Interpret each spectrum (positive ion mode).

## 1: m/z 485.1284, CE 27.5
strong (>30%): 85.029 [C4H5O2+] 127.039 [C6H7O3+] 179.034 [C9H7O4+]
medium (5-30%): 69.034 [C4H5O+] 81.034 [C5H5O+] 97.029 [C5H5O2+] 99.044 [C5H7O2+] 103.039 [C4H7O3+] 133.028 [C8H5O2+] 145.049 [C6H9O4+] 163.060 [C6H11O5+] 289.091 [C12H17O8+ (C9H8O5 lost)] 307.102 [C12H19O9+ (C9H6O4 lost)]
weak (<5%): 71.050 109.029 [C6H5O2+] 123.044 [C7H7O2+] 135.044 187.060 205.070 [C8H13O6+] 271.081 [C12H15O7+]
Call: Composition C21H25O13+; not identified further.

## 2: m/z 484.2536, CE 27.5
strong (>30%): 84.081 [C5H10N+] 107.049 [C7H7O+] 126.091 [C7H12NO+] 408.201 [C21H30NO7+ (C3H8O2 lost)]
medium (5-30%): 70.066 [C4H8N+] 98.097 [C6H12N+] 100.076 [C5H10NO+] 158.117 [C8H16NO2+] 246.149 [C15H20NO2+] 452.227 [C23H34NO8+ (CH4O lost)] 484.257 [C24H38NO9+ (precursor)]
weak (<5%): 71.050 82.066 85.029 142.086 [C7H12NO2+] 409.204
Call: Ion formula probably C24H38NO9+.

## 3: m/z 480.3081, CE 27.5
strong (>30%): 86.097 [C5H12N+] 104.107 [C5H14NO+] 184.073 [C5H15NO4P+] 480.308 [C23H47NO7P+ (precursor)]
medium (5-30%): 60.082 [C3H10N+] 71.074 125.000 [C2H6O4P+] 163.039 [C9H7O3+] 207.065 [C11H11O4+] 462.297 [C23H45NO6P+ (H2O lost)]
weak (<5%): 81.070 98.985
Call: Lipid: LPC 15:1 (C23H46NO7P, [M+H]+).

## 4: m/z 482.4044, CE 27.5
strong (>30%): 57.071 [C4H9+] 71.086 [C5H11+] 85.102 [C6H13+] 89.060 133.086 283.175 [C12H27O7+ (C13H29N lost)] 465.378 [C25H53O7+ (NH3 lost)]
medium (5-30%): 69.071 [C5H9+] 99.117 [C7H15+] 113.133 [C8H17+] 127.148 [C9H19+] 177.112 271.264
weak (<5%): 55.055 70.050 70.054 73.065 83.086 87.044 97.102 107.071 111.117 117.091 130.086 195.122 221.138 239.148 315.290 421.353 482.403 [C25H56NO7+ (precursor)]
Call: C25H56NO7+; most likely C25H52O7 as [M+NH4]+. No structure assigned.
Chance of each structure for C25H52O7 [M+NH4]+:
  CCCCCCCCCCCCCOCCOCCOCCOCCOCCOCCO (0.30)
  CC(C)CCCCCCCCCCOCCOCCOCCOCCOCCOCCO (0.10)
  none of these (0.60)

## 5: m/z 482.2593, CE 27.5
strong (>30%): 81.034 [C5H5O+] 193.122 [C12H17O2+] 211.133 [C12H19O3+] 285.169 [C15H25O5+ (C6H15NO6 lost)]
medium (5-30%): 55.055 [C4H7+] 57.034 [C3H5O+] 67.055 [C5H7+] 69.034 [C4H5O+] 70.066 79.055 [C6H7+] 81.070 [C6H9+] 83.050 [C5H7O+] 83.086 [C6H11+] 85.029 [C4H5O2+] 91.055 [C7H7+] 93.070 [C7H9+] 95.050 [C6H7O+] 97.029 [C5H5O2+] 105.070 [C8H9+] 111.081 [C7H11O+] 119.086 [C9H11+] 133.101 [C10H13+] 147.117 [C11H15+] 153.127 [C10H17O+] 157.101 [C12H13+] 175.111 [C12H15O+] 267.159
weak (<5%): 61.029 84.081 95.086 [C7H11+] 107.049 [C7H7O+] 107.086 [C8H11+] 121.101 [C9H13+] 129.070 [C10H9+] 131.086 [C10H11+] 149.096
Call: C21H40NO11+; most likely C21H36O11 as [M+NH4]+. No structure assigned.

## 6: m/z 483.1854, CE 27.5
strong (>30%): 97.065 [C6H9O+] 163.039 [C9H7O3+] 173.023 215.070 [C13H11O3+] 259.096 [C15H15O4+] 291.122 [C16H19O5+ (C7H12O6 lost)]
medium (5-30%): 69.071 [C5H9+] 79.055 [C6H7+] 135.044 [C8H7O2+] 159.044 [C10H7O2+] 161.023 [C9H5O3+] 191.033 [C10H7O4+] 241.086 [C15H13O3+] 273.112 [C16H17O4+]
weak (<5%): 55.055 57.034 67.055 70.066 81.070 89.039 91.054 95.050 117.033 129.091 133.028 145.028 [C9H5O2+] 185.060 233.080 292.126
Call: C23H31O11+; most likely C23H30O11 as [M+H]+. No structure assigned.

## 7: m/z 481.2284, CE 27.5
strong (>30%): 86.097 [C5H12N+]
medium (5-30%): 88.040 [C3H6NO2+] 120.081 [C8H10N+] 130.050 [C5H8NO3+] 175.071 [C6H11N2O4+] 203.066 [C7H11N2O5+] 279.170 [C15H23N2O3+] 298.139 [C13H20N3O5+ (C9H13NO3 lost)]
weak (<5%): 60.045 70.066 [C4H8N+] 72.082 84.045 84.081 115.050 157.061 166.086 [C9H12NO2+] 173.128 185.056 [C7H9N2O4+] 270.145 [C12H20N3O4+] 285.170 316.150
Call: C22H33N4O8+; most likely C22H32N4O8 as [M+H]+. No structure assigned.
Chance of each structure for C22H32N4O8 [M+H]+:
  CC(C)CC(NC(=O)C(CC(=O)O)NC(=O)C(N)CO)C(=O)NC(Cc1ccccc1)C(=O)O (in silico) (0.15)
  none of these (0.85)

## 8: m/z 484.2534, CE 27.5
strong (>30%): 70.066 [C4H8N+] 71.050 [C4H7O+] 100.076 [C5H10NO+] 466.243 [C24H36NO8+ (H2O lost)] 484.254 [C24H38NO9+ (precursor)]
medium (5-30%): 84.081 [C5H10N+] 96.081 [C6H10N+] 107.049 [C7H7O+] 114.092 [C6H12NO+] 140.107 [C8H14NO+] 244.169 [C16H22NO+] 406.221 [C22H32NO6+ (C2H6O3 lost)] 434.217 [C23H32NO7+ (CH6O2 lost)]
weak (<5%): 61.029 [C2H5O2+] 69.034 69.900 80.050 85.029 [C4H5O2+] 108.081 [C7H10N+] 126.091 188.071 272.164 [C17H22NO2+] 304.191 448.232 452.230 [C23H34NO8+ (CH4O lost)] 467.247
Call: Level 4: C24H38NO9+.

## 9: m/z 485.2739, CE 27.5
strong (>30%): 57.034 [C3H5O+] 67.055 [C5H7+] 69.034 [C4H5O+] 71.050 [C4H7O+] 79.055 [C6H7+] 81.034 [C5H5O+] 81.070 [C6H9+] 85.029 [C4H5O2+] 91.055 [C7H7+] 93.070 [C7H9+] 95.086 [C7H11+] 97.029 [C5H5O2+] 105.070 [C8H9+] 107.086 [C8H11+] 117.070 [C9H9+] 119.086 [C9H11+] 121.101 [C9H13+] 131.085 [C10H11+] 133.101 [C10H13+] 145.101 [C11H13+] 147.117 [C11H15+] 159.117 [C12H15+] 213.163 [C16H21+] 231.174 [C16H23O+] 249.184 [C16H25O2+] 323.221 [C19H31O4+ (C6H10O5 lost)]
medium (5-30%): 55.055 [C4H7+] 69.071 [C5H9+] 83.086 [C6H11+] 109.101 [C8H13+] 127.039 [C6H7O3+] 135.117 [C10H15+] 137.096 [C9H13O+] 157.101 [C12H13+] 171.117 [C13H15+] 485.275 [C25H41O9+ (precursor)]
Call: Composition C25H41O9+; not identified further.

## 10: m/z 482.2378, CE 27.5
strong (>30%): 137.060 [C8H9O2+] 482.238 [C24H36NO9+ (precursor)]
medium (5-30%): 70.066 [C4H8N+] 82.066 [C5H8N+] 84.081 [C5H10N+] 85.029 [C4H5O2+] 100.076 [C5H10NO+] 276.159 [C16H22NO3+] 320.185 [C18H26NO4+ (C6H10O5 lost)]
weak (<5%): 69.034 [C4H5O+] 71.050 [C4H7O+] 81.034 97.029 [C5H5O2+] 98.097 [C6H12N+] 109.029 111.081 120.081 122.096 126.091 [C7H12NO+] 127.039 140.107 [C8H14NO+] 163.039 179.070 229.122 247.133 258.149 302.174 438.213 464.227 [C24H34NO8+ (H2O lost)]
Call: Precursor ion composition C24H36NO9+; no structure assigned.

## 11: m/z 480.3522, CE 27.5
strong (>30%): 60.045 [C2H6NO+] 140.107 [C8H14NO+] 426.321 [C24H44NO5+ (3 H2O lost)] 444.331 [C24H46NO6+ (2 H2O lost)] 462.342 [C24H48NO7+ (H2O lost)]
medium (5-30%): 55.055 [C4H7+] 67.055 [C5H7+] 69.034 [C4H5O+] 69.071 [C5H9+] 70.066 [C4H8N+] 71.050 [C4H7O+] 79.055 [C6H7+] 81.034 [C5H5O+] 81.070 [C6H9+] 83.086 [C6H11+] 85.029 [C4H5O2+] 86.097 [C5H12N+] 93.070 [C7H9+] 95.050 [C6H7O+] 95.086 [C7H11+] 97.065 [C6H9O+] 105.070 [C8H9+] 109.101 [C8H13+] 111.081 [C7H11O+] 121.101 [C9H13+] 122.096 [C8H12N+] 123.081 [C8H11O+] 127.039 [C6H7O3+] 128.107 [C7H14NO+] 135.117 [C10H15+] 141.091 [C8H13O2+] 158.118 [C8H16NO2+] 176.128 [C8H18NO3+] 304.053 395.200 437.213
Call: Composition C24H50NO8+; not identified further.

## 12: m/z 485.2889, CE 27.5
strong (>30%): 91.055 [C7H7+] 133.101 [C10H13+]
medium (5-30%): 105.070 [C8H9+]
weak (<5%): 104.062 147.080 [C10H11O+] 149.096 [C10H13O+]
Call: [M+H]+ of C29H40O6; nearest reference O1C(c2ccc(CCC)cc2)OC2C(C(O)CO)OC(c3ccc(CCC)cc3)OC2C1CCC, or a close isomer.

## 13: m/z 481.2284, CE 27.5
strong (>30%): 86.097 [C5H12N+]
medium (5-30%): 88.040 [C3H6NO2+] 120.081 [C8H10N+] 130.050 [C5H8NO3+] 175.071 [C6H11N2O4+] 203.066 [C7H11N2O5+] 279.170 [C15H23N2O3+] 298.139 [C13H20N3O5+ (C9H13NO3 lost)]
weak (<5%): 60.045 70.066 [C4H8N+] 72.082 84.045 84.081 115.050 157.061 166.086 [C9H12NO2+] 173.128 185.056 [C7H9N2O4+] 270.145 [C12H20N3O4+] 285.170 316.150
Call: C22H33N4O8+; most likely C22H32N4O8 as [M+H]+. No structure assigned.
Chance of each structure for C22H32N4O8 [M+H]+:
  CC(C)CC(NC(=O)C(CC(=O)O)NC(=O)C(N)CO)C(=O)NC(Cc1ccccc1)C(=O)O (in silico) (0.15)
  none of these (0.85)

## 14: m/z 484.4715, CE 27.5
strong (>30%): 484.472 [C30H62NO3+ (precursor)]
medium (5-30%): 57.071 [C4H9+] 70.066 71.086 [C5H11+] 88.076 102.092 200.200 [C12H26NO+] 228.232 [C14H30NO+] 283.262 [C18H35O2+] 311.294 [C20H39O2+ (C10H23NO lost)]
weak (<5%): 55.055 [C4H7+] 58.066 67.055 [C5H7+] 69.071 [C5H9+] 73.029 [C3H5O2+] 81.070 [C6H9+] 83.086 [C6H11+] 85.102 [C6H13+] 95.086 [C7H11+] 97.101 [C7H13+] 106.086 109.101 218.211 246.243 [C14H32NO2+] 255.232 [C16H31O2+] 256.264 [C16H34NO+] 312.298
Call: Composition C30H62NO3+; not identified further.

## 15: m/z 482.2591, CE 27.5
strong (>30%): 81.070 [C6H9+] 147.117 [C11H15+] 267.159 285.169 [C15H25O5+ (C6H15NO6 lost)]
medium (5-30%): 67.055 [C5H7+] 69.071 [C5H9+] 70.066 79.055 [C6H7+] 84.081 85.029 [C4H5O2+] 91.055 [C7H7+] 93.070 [C7H9+] 95.086 [C7H11+] 105.070 [C8H9+] 107.086 [C8H11+] 119.086 [C9H11+] 121.101 [C9H13+] 123.117 [C9H15+] 165.127 [C11H17O+] 229.143 [C12H21O4+]
weak (<5%): 55.019 55.055 57.034 [C3H5O+] 71.050 72.081 83.050 83.086 [C6H11+] 85.065 86.097 97.029 97.065 [C6H9O+] 109.065 127.075 129.102 141.070 [C11H9+] 286.172
Call: C21H40NO11+; most likely C21H36O11 as [M+NH4]+. No structure assigned.

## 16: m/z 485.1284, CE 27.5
strong (>30%): 127.039 [C6H7O3+] 179.034 [C9H7O4+]
medium (5-30%): 81.034 [C5H5O+] 85.029 [C4H5O2+] 97.029 [C5H5O2+] 99.044 [C5H7O2+] 103.039 [C4H7O3+] 109.029 [C6H5O2+] 133.028 [C8H5O2+] 145.049 [C6H9O4+] 163.060 [C6H11O5+]
weak (<5%): 53.039 69.034 [C4H5O+] 123.044 135.044 184.074 187.060 271.081
Call: Composition C21H25O13+; not identified further. Likely class: Coumarins and derivatives.

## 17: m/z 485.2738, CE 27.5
strong (>30%): 79.055 [C6H7+] 81.070 [C6H9+] 91.055 [C7H7+] 93.070 [C7H9+] 105.070 [C8H9+] 107.086 [C8H11+] 119.086 [C9H11+] 133.101 [C10H13+] 147.117 [C11H15+] 213.164 [C16H21+] 231.174 [C16H23O+] 323.221 [C19H31O4+ (C6H10O5 lost)]
medium (5-30%): 55.055 [C4H7+] 61.029 [C2H5O2+] 67.055 [C5H7+] 69.071 [C5H9+] 85.029 [C4H5O2+] 91.039 [C3H7O3+] 95.086 [C7H11+] 97.029 [C5H5O2+] 109.101 [C8H13+] 117.070 [C9H9+] 121.101 [C9H13+] 129.070 [C10H9+] 131.086 [C10H11+] 135.117 [C10H15+] 143.085 [C11H11+] 145.101 [C11H13+] 157.101 [C12H13+] 159.117 [C12H15+] 161.133 [C12H17+] 171.117 [C13H15+] 189.163 [C14H21+] 203.179 [C15H23+] 305.211 [C19H29O3+ (C6H12O6 lost)] 467.263 [C25H39O8+ (H2O lost)]
Call: Composition C25H41O9+; not identified further.

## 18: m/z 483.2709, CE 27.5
strong (>30%): 311.258 [C19H35O3+ (C3H9O6P lost)]
medium (5-30%): 55.055 [C4H7+] 57.034 [C3H5O+] 57.071 [C4H9+] 69.071 [C5H9+] 71.086 [C5H11+] 83.086 [C6H11+] 97.102 [C7H13+] 98.985 [H4O4P+]
weak (<5%): 67.055 79.055 81.070 [C6H9+] 85.101 93.070 95.086 97.065 111.117 121.101 155.010 [C3H8O5P+] 312.260 447.248
Call: C22H44O9P+; most likely C22H43O9P as [M+H]+. No structure assigned. Likely class: Glycerophospholipids.

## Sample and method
Study organism: Coriandrum sativum
Mass spectrometer: Q Exactive
Project: Reference metabolome of Coriandrum sativum, several tissues, redundant spectra removed
